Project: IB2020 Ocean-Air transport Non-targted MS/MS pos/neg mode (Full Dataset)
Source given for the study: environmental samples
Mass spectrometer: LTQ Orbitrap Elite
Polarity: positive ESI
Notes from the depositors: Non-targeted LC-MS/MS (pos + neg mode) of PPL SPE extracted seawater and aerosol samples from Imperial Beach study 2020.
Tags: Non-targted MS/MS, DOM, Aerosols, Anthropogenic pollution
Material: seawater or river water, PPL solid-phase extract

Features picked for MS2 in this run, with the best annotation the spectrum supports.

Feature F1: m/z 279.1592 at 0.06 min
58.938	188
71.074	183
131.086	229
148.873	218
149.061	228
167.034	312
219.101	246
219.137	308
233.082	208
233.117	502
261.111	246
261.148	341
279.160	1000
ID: Ion formula C16H23O4+; adduct and structure open.
Peak assignments: 279.160 precursor; 261.148 C16H21O3+ (loss of H2O); 233.117 C14H17O3+ (loss of C2H6O); 219.137 C14H19O2+ (loss of C2H4O2); 219.101 C13H15O3+ (loss of C3H8O); 167.034 C8H7O4+; 131.086 C10H11+

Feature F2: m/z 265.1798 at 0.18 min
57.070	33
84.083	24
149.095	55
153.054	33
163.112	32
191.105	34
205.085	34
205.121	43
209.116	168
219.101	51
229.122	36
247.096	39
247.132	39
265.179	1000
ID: Ion formula C16H25O3+; adduct and structure open.
Ranked candidates for C16H24O3 [M+H]+: CCC=CCC1C(=O)C=CC1CC(=O)OC(C)CC 0.05; 5-butoxy-3-methoxy-2-(3-methylbut-2-enyl)phenol, CCCCOc1cc(O)c(CC=C(C)C)c(OC)c1 0.03; CCC=CCC1C(=O)C=CC1CC(=O)OCCCC 0.03; something else 0.89
Peak assignments: 265.179 precursor; 209.116 C12H17O3+ (loss of C4H8); 205.121 C13H17O2+ (loss of C3H8O); 191.105 C12H15O2+ (loss of C4H10O); 163.112 C11H15O+; 153.054 C8H9O3+; 149.095 C10H13O+; 57.070 C4H9+

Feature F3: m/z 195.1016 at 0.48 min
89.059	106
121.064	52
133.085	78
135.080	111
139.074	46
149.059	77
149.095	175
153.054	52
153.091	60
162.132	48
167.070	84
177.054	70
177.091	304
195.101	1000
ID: Likely formula C11H14O3 ([M+H]+, ion C11H15O3+).
Peak assignments: 195.101 precursor; 177.091 C11H13O2+ (loss of H2O); 167.070 C9H11O3+ (loss of C2H4); 153.091 C9H13O2+ (loss of C2H2O); 153.054 C8H9O3+ (loss of C3H6); 149.095 C10H13O+ (loss of CH2O2); 149.059 C9H9O2+ (loss of C2H6O); 139.074 C8H11O2+ (loss of C3H4O); 135.080 C9H11O+ (loss of C2H4O2); 121.064 C8H9O+ (loss of C3H6O2)
